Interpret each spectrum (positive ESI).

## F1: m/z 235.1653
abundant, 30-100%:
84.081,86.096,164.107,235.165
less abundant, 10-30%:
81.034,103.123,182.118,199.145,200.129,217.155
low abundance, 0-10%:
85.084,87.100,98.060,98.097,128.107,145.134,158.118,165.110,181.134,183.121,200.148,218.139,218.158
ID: Likely formula C10H22N2O4 ([M+H]+, ion C10H23N2O4+). Elutes at 0.2 min.
Chance of each structure for C10H22N2O4 [M+H]+: 1-(5-aminopentylamino)-3,4,5-trihydroxypentan-2-one, NCCCCCNCC(=O)C(O)C(O)CO (39%); NCCCCCNCC1OC(O)C(O)C1O (in silico) (3%); not listed (58%)
Assigned peaks: 81.034 = C5H5O+; 84.081 = C5H10N+; 86.096 = C5H12N+; 103.123 = C5H15N2+; 158.118 = C8H16NO2+ loss of C2H7NO2; 164.107 = C10H14NO+ loss of H9NO3; 181.134 = C10H17N2O+ loss of 3 H2O; 182.118 = C10H16NO2+ loss of 2 H2O + NH3; 199.145 = C10H19N2O2+ loss of 2 H2O; 200.129 = C10H18NO3+ loss of H2O + NH3; 217.155 = C10H21N2O3+ loss of H2O; 218.139 = C10H20NO4+ loss of NH3; 235.165 = C10H23N2O4+ (precursor)

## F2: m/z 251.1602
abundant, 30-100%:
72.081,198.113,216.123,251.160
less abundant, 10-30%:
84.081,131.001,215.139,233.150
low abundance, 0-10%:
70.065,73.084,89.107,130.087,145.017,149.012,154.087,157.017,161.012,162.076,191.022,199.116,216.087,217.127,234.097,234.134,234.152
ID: Likely formula C10H22N2O5 ([M+H]+, ion C10H23N2O5+). Class: Organooxygen compounds. Elutes at 0.2 min.
Chance of each structure for C10H22N2O5 [M+H]+: NCCCCNCC(=O)C(O)C(O)C(O)CO (in silico) (5%); NCCCCNC1C(O)OC(CO)C(O)C1O (in silico) (4%); NCCCCNCC1(O)OC(CO)C(O)C1O (in silico) (4%); NCCCCNC(C=O)C(O)C(O)C(O)CO (in silico) (3%); not listed (84%)
Assigned peaks: 70.065 = C4H8N+; 72.081 = C4H10N+; 84.081 = C5H10N+; 89.107 = C4H13N2+; 130.087 = C6H12NO2+; 198.113 = C10H16NO3+ loss of 2 H2O + NH3; 215.139 = C10H19N2O3+ loss of 2 H2O; 216.123 = C10H18NO4+ loss of H2O + NH3; 233.150 = C10H21N2O4+ loss of H2O; 234.134 = C10H20NO5+ loss of NH3; 251.160 = C10H23N2O5+ (precursor)

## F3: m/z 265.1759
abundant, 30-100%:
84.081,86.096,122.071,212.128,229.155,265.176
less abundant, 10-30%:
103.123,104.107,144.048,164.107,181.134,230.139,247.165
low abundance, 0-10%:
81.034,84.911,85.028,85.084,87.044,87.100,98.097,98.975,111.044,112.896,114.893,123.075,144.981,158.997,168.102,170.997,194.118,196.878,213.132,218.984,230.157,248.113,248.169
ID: Likely formula C11H24N2O5 ([M+H]+, ion C11H25N2O5+). Elutes at 0.2 min.
Chance of each structure for C11H24N2O5 [M+H]+: NCCCCCNCC(=O)C(O)C(O)C(O)CO (in silico) (13%); NCCCCCNC(C=O)C(O)C(O)C(O)CO (in silico) (3%); not listed (84%)
Assigned peaks: 81.034 = C5H5O+; 84.081 = C5H10N+; 85.028 = C4H5O2+; 86.096 = C5H12N+; 87.044 = C4H7O2+; 98.097 = C6H12N+; 103.123 = C5H15N2+; 104.107 = C5H14NO+; 111.044 = C6H7O2+; 164.107 = C10H14NO+; 168.102 = C9H14NO2+ loss of C2H11NO3; 181.134 = C10H17N2O+ loss of CH8O4; 194.118 = C11H16NO2+ loss of H9NO3; 212.128 = C11H18NO3+ loss of 2 H2O + NH3; 229.155 = C11H21N2O3+ loss of 2 H2O; 230.139 = C11H20NO4+ loss of H2O + NH3; 247.165 = C11H23N2O4+ loss of H2O; 265.176 = C11H25N2O5+ (precursor)

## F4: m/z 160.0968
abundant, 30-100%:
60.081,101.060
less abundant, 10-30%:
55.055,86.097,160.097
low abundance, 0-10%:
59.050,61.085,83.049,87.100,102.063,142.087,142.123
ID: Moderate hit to C2:0 N-Acyl 5-aminovaleric acid, CC(=O)NCCCCC(=O)O; C7H13NO3 as [M+H]+. The formula is firmer than the structure. Belongs to Lipids and lipid-like molecules / Fatty Acyls. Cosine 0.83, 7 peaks. Elutes at 0.2 min.
Assigned peaks: 55.055 = C4H7+; 59.050 = C3H7O+; 60.081 = C3H10N+; 83.049 = C5H7O+ loss of C2H7NO2; 101.060 = C5H9O2+ loss of C2H5NO; 160.097 = C7H14NO3+ (precursor)

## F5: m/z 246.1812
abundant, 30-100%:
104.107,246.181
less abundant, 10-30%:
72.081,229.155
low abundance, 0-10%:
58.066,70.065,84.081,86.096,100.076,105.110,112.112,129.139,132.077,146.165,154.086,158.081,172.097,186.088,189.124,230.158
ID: Likely formula C11H23N3O3 ([M+H]+, ion C11H24N3O3+). Elutes at 0.2 min.
Chance of each structure for C11H23N3O3 [M+H]+: N8-succinylspermidine, NCCCNCCCCNC(=O)CCC(=O)O (48%); 4-[4-aminobutyl(3-aminopropyl)amino]-4-oxobutanoic acid, NCCCCN(CCCN)C(=O)CCC(=O)O (3%); not listed (49%)
Assigned peaks: 58.066 = C3H8N+; 70.065 = C4H8N+; 72.081 = C4H10N+; 84.081 = C5H10N+; 104.107 = C5H14NO+; 112.112 = C7H14N+; 129.139 = C7H17N2+; 132.077 = C4H10N3O2+; 146.165 = C7H20N3+; 172.097 = C8H14NO3+ loss of C3H10N2; 229.155 = C11H21N2O3+ loss of NH3; 246.181 = C11H24N3O3+ (precursor)

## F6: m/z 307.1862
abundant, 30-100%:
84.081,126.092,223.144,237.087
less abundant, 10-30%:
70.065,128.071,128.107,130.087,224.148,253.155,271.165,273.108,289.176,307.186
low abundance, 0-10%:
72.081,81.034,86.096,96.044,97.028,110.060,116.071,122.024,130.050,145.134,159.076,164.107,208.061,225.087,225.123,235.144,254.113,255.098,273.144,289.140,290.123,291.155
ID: Likely formula C13H26N2O6 ([M+H]+, ion C13H27N2O6+). Elutes at 0.3 min.
Chance of each structure for C13H26N2O6 [M+H]+: CC(=O)NCCCCCNCC(=O)C(O)C(O)C(O)CO (in silico) (22%); not listed (78%)
Assigned peaks: 70.065 = C4H8N+; 72.081 = C4H10N+; 81.034 = C5H5O+; 84.081 = C5H10N+; 86.096 = C5H12N+; 96.044 = C5H6NO+; 97.028 = C5H5O2+; 110.060 = C6H8NO+; 116.071 = C5H10NO2+; 122.024 = C6H4NO2+; 126.092 = C7H12NO+; 128.071 = C6H10NO2+; 128.107 = C7H14NO+; 130.050 = C5H8NO3+; 130.087 = C6H12NO2+; 145.134 = C7H17N2O+; 159.076 = C6H11N2O3+; 164.107 = C10H14NO+; 223.144 = C12H19N2O2+ loss of CH8O4; 225.123 = C11H17N2O3+ loss of C2H10O3; 235.144 = C13H19N2O2+ loss of H8O4; 253.155 = C13H21N2O3+ loss of 3 H2O; 271.165 = C13H23N2O4+ loss of 2 H2O; 273.144 = C12H21N2O5+ loss of CH6O; 289.176 = C13H25N2O5+ loss of H2O; 291.155 = C12H23N2O6+ loss of CH4; 307.186 = C13H27N2O6+ (precursor)

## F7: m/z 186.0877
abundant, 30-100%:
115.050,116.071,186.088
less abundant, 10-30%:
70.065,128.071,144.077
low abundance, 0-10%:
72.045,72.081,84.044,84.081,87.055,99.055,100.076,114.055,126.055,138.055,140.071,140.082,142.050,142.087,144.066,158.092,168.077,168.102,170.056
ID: Tentative composition C7H12N3O3+. Elutes at 0.3 min.
Assigned peaks: 70.065 = C4H8N+; 84.044 = C4H6NO+; 87.055 = C3H7N2O+ loss of C4H5NO2; 99.055 = C4H7N2O+ loss of C3H5NO2; 115.050 = C4H7N2O2+ loss of C3H5NO; 116.071 = C5H10NO2+ loss of C2H2N2O; 126.055 = C6H8NO2+ loss of CH4N2O; 128.071 = C6H10NO2+ loss of CH2N2O; 140.082 = C6H10N3O+ loss of CH2O2; 144.077 = C5H10N3O2+ loss of C2H2O; 158.092 = C6H12N3O2+ loss of CO; 170.056 = C6H8N3O3+ loss of CH4; 186.088 = C7H12N3O3+ (precursor)

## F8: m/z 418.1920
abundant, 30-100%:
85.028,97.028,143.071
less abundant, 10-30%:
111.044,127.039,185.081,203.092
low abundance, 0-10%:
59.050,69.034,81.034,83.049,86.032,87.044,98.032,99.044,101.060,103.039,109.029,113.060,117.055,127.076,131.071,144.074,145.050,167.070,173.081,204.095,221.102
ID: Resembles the [M+NH4]+ spectrum of Palatinose (OCC1OC(OCC2OC(O)(CO)C(O)C2O)C(O)C(O)C1O, m/z 360.1500); the precursor differs by +C3H6O. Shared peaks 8, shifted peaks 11. So [M+NH4]+ of C15H28O12. The link is tentative. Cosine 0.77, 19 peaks. Elutes at 0.3 min.
Assigned peaks: 69.034 = C4H5O+; 81.034 = C5H5O+; 85.028 = C4H5O2+; 87.044 = C4H7O2+; 97.028 = C5H5O2+; 99.044 = C5H7O2+; 103.039 = C4H7O3+; 109.029 = C6H5O2+; 113.060 = C6H9O2+; 127.039 = C6H7O3+; 127.076 = C7H11O2+; 131.071 = C6H11O3+; 143.071 = C7H11O3+; 145.050 = C6H9O4+; 167.070 = C9H11O3+; 173.081 = C8H13O4+; 185.081 = C9H13O4+; 203.092 = C9H15O5+; 221.102 = C9H17O6+

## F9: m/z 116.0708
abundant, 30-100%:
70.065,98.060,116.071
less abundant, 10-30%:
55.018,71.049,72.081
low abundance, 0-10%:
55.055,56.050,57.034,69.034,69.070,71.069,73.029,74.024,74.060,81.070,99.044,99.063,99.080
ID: The ion is C5H10NO2+. Possibly formed in the source. Possibly an in-source product of F7. Elutes at 0.4 min.
Assigned peaks: 55.018 = C3H3O+ loss of C2H7NO; 55.055 = C4H7+ loss of CH3NO2; 56.050 = C3H6N+ loss of C2H4O2; 57.034 = C3H5O+ loss of C2H5NO; 69.034 = C4H5O+ loss of CH5NO; 70.065 = C4H8N+ loss of CH2O2; 71.049 = C4H7O+ loss of CH3NO; 72.081 = C4H10N+ loss of CO2; 73.029 = C3H5O2+ loss of C2H5N; 74.024 = C2H4NO2+ loss of C3H6; 98.060 = C5H8NO+ loss of H2O; 99.044 = C5H7O2+ loss of NH3; 116.071 = C5H10NO2+ (precursor)

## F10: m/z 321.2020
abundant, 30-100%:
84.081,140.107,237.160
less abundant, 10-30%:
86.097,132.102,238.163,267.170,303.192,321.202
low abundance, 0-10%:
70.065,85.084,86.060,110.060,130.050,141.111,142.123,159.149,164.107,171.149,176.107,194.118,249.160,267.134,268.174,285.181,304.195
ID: Likely formula C14H28N2O6 ([M+H]+, ion C14H29N2O6+). Elutes at 0.4 min.
Chance of each structure for C14H28N2O6 [M+H]+: CCC(=O)NCCCCCNCC(=O)C(O)C(O)C(O)CO (in silico) (20%); not listed (80%)
Assigned peaks: 84.081 = C5H10N+; 86.097 = C5H12N+; 132.102 = C6H14NO2+; 140.107 = C8H14NO+; 142.123 = C8H16NO+; 159.149 = C8H19N2O+; 164.107 = C10H14NO+; 176.107 = C11H14NO+; 237.160 = C13H21N2O2+ loss of CH8O4; 249.160 = C14H21N2O2+ loss of H8O4; 267.170 = C14H23N2O3+ loss of 3 H2O; 285.181 = C14H25N2O4+ loss of 2 H2O; 303.192 = C14H27N2O5+ loss of H2O; 321.202 = C14H29N2O6+ (precursor)

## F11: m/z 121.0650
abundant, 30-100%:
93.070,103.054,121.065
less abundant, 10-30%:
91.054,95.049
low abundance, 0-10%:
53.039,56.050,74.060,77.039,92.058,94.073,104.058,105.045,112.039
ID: The ion is C8H9O+. Elutes at 0.4 min.
Assigned peaks: 77.039 = C6H5+ loss of C2H4O; 91.054 = C7H7+ loss of CH2O; 93.070 = C7H9+ loss of CO; 95.049 = C6H7O+ loss of C2H2; 103.054 = C8H7+ loss of H2O; 121.065 = C8H9O+ (precursor)

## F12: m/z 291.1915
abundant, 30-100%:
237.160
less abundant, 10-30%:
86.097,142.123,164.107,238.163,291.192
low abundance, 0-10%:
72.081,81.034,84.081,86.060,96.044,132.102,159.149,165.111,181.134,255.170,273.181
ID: Tentative composition C13H27N2O5+. Elutes at 0.4 min.
Chance of each structure for C13H26N2O5 [M+H]+: CCC(=O)NCCCCCNCC(=O)C(O)C(O)CO (in silico) (13%); not listed (87%)
Assigned peaks: 84.081 = C5H10N+; 86.097 = C5H12N+; 132.102 = C6H14NO2+; 142.123 = C8H16NO+; 159.149 = C8H19N2O+; 164.107 = C10H14NO+; 237.160 = C13H21N2O2+ loss of 3 H2O; 291.192 = C13H27N2O5+ (precursor)

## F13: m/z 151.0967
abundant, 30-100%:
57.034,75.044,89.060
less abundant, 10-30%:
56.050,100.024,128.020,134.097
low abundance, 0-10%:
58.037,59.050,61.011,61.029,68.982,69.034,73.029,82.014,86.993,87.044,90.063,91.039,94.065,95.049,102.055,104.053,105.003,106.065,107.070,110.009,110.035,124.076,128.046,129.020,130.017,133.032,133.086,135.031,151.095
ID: Likely formula C6H14O4 ([M+H]+, ion C6H15O4+). Elutes at 0.4 min.
Assigned peaks: 57.034 = C3H5O+ loss of C3H10O3; 59.050 = C3H7O+ loss of C3H8O3; 75.044 = C3H7O2+ loss of C3H8O2; 89.060 = C4H9O2+ loss of C2H6O2; 151.095 = C6H15O4+ (precursor)

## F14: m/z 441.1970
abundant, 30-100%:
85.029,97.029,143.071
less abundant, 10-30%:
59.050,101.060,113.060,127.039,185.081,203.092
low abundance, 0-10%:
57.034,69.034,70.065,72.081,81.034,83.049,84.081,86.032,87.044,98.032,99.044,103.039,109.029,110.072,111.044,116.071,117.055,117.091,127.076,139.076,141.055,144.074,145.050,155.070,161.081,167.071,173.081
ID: The ion is C18H33O12+. Elutes at 0.4 min.
Assigned peaks: 57.034 = C3H5O+; 59.050 = C3H7O+; 81.034 = C5H5O+; 85.029 = C4H5O2+; 87.044 = C4H7O2+; 97.029 = C5H5O2+; 99.044 = C5H7O2+; 101.060 = C5H9O2+; 103.039 = C4H7O3+; 113.060 = C6H9O2+; 117.055 = C5H9O3+; 127.039 = C6H7O3+; 127.076 = C7H11O2+; 143.071 = C7H11O3+; 155.070 = C8H11O3+; 185.081 = C9H13O4+; 203.092 = C9H15O5+

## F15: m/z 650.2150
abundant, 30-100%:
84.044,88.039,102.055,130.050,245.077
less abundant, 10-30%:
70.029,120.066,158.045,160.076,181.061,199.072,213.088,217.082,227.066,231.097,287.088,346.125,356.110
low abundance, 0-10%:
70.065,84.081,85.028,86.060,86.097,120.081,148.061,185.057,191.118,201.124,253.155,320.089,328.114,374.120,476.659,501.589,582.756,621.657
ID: Likely formula C24H35N5O16 ([M+H]+, ion C24H36N5O16+). Elutes at 0.5 min.
Chance of each structure for C24H35N5O16 [M+H]+: CC(=O)NC(CC(=O)O)C(=O)NC(CCC(=O)O)C(=O)NC(CC(=O)O)C(=O)NC(CCC(=O)O)C(=O)NC(C(=O)O)C(C)O (in silico) (19%); not listed (81%)
Assigned peaks: 70.029 = C3H4NO+; 70.065 = C4H8N+; 84.044 = C4H6NO+; 84.081 = C5H10N+; 85.028 = C4H5O2+; 86.060 = C4H8NO+; 86.097 = C5H12N+; 88.039 = C3H6NO2+; 102.055 = C4H8NO2+; 120.066 = C4H10NO3+; 120.081 = C8H10N+; 130.050 = C5H8NO3+; 148.061 = C5H10NO4+; 158.045 = C6H8NO4+; 160.076 = C10H10NO+; 181.061 = C8H9N2O3+; 185.057 = C7H9N2O4+; 191.118 = C11H15N2O+; 199.072 = C8H11N2O4+; 201.124 = C9H17N2O3+; 213.088 = C9H13N2O4+; 217.082 = C8H13N2O5+; 227.066 = C9H11N2O5+; 231.097 = C9H15N2O5+; 245.077 = C9H13N2O6+; 253.155 = C13H21N2O3+; 287.088 = C11H15N2O7+; 320.089 = C14H14N3O6+; 328.114 = C13H18N3O7+; 346.125 = C13H20N3O8+; 356.110 = C14H18N3O8+; 374.120 = C14H20N3O9+

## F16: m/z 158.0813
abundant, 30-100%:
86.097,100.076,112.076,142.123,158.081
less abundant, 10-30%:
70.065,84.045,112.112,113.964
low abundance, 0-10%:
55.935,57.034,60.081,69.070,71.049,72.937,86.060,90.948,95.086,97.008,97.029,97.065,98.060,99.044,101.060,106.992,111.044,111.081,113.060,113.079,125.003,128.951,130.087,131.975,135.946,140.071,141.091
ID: Likely formula C7H11NO3 ([M+H]+, ion C7H12NO3+). Elutes at 0.6 min.
Chance of each structure for C7H11NO3 [M+H]+: N-acetylproline, CC(=O)N1CCCC1C(=O)O (19%); not listed (81%)
Assigned peaks: 69.070 = C5H9+ loss of C2H3NO3; 70.065 = C4H8N+ loss of C3H4O3; 71.049 = C4H7O+ loss of C3H5NO2; 84.045 = C4H6NO+ loss of C3H6O2; 86.060 = C4H8NO+ loss of C3H4O2; 86.097 = C5H12N+ loss of C2O3; 97.029 = C5H5O2+ loss of C2H7NO; 97.065 = C6H9O+ loss of CH3NO2; 98.060 = C5H8NO+ loss of C2H4O2; 99.044 = C5H7O2+ loss of C2H5NO; 100.076 = C5H10NO+ loss of C2H2O2; 101.060 = C5H9O2+ loss of C2H3NO; 112.076 = C6H10NO+ loss of CH2O2; 113.060 = C6H9O2+ loss of CH3NO; 130.087 = C6H12NO2+ loss of CO; 140.071 = C7H10NO2+ loss of H2O; 158.081 = C7H12NO3+ (precursor)

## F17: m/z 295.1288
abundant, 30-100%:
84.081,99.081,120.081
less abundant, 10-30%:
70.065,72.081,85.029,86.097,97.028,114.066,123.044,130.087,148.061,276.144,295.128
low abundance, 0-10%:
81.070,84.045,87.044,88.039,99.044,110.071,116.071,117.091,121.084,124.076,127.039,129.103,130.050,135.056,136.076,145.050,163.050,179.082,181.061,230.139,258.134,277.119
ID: Likely formula C14H18N2O5 ([M+H]+, ion C14H19N2O5+). Elutes at 0.6 min.
Assigned peaks: 70.065 = C4H8N+; 72.081 = C4H10N+; 81.070 = C6H9+; 84.045 = C4H6NO+; 84.081 = C5H10N+; 85.029 = C4H5O2+; 86.097 = C5H12N+; 87.044 = C4H7O2+; 88.039 = C3H6NO2+; 97.028 = C5H5O2+; 99.044 = C5H7O2+; 99.081 = C6H11O+; 116.071 = C5H10NO2+; 117.091 = C6H13O2+; 120.081 = C8H10N+; 123.044 = C7H7O2+; 124.076 = C7H10NO+; 127.039 = C6H7O3+; 129.103 = C6H13N2O+; 130.050 = C5H8NO3+; 130.087 = C6H12NO2+; 135.056 = C7H7N2O+; 136.076 = C8H10NO+; 145.050 = C6H9O4+; 148.061 = C5H10NO4+; 163.050 = C8H7N2O2+; 179.082 = C9H11N2O2+; 181.061 = C8H9N2O3+; 277.119 = C14H17N2O4+ loss of H2O; 295.128 = C14H19N2O5+ (precursor)

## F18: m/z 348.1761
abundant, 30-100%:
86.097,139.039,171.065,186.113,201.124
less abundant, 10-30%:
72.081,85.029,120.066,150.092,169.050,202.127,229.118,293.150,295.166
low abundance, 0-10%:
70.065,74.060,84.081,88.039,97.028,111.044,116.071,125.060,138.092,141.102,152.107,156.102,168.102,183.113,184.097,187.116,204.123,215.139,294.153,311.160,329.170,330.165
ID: Likely formula C14H25N3O7 ([M+H]+, ion C14H26N3O7+). Class: Polypeptides. Elutes at 0.6 min.
Assigned peaks: 70.065 = C4H8N+; 72.081 = C4H10N+; 74.060 = C3H8NO+; 84.081 = C5H10N+; 85.029 = C4H5O2+; 86.097 = C5H12N+; 88.039 = C3H6NO2+; 97.028 = C5H5O2+; 111.044 = C6H7O2+; 116.071 = C5H10NO2+; 120.066 = C4H10NO3+; 125.060 = C7H9O2+; 138.092 = C8H12NO+; 139.039 = C7H7O3+; 141.102 = C7H13N2O+; 150.092 = C9H12NO+; 152.107 = C9H14NO+; 156.102 = C8H14NO2+; 168.102 = C9H14NO2+; 169.050 = C8H9O4+; 171.065 = C8H11O4+; 183.113 = C9H15N2O2+; 184.097 = C9H14NO3+; 186.113 = C9H16NO3+; 201.124 = C9H17N2O3+; 204.123 = C9H18NO4+; 215.139 = C10H19N2O3+; 229.118 = C10H17N2O4+; 330.165 = C14H24N3O6+ loss of H2O

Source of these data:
Organism: Homo sapiens
Instrument: Q Exactive
Study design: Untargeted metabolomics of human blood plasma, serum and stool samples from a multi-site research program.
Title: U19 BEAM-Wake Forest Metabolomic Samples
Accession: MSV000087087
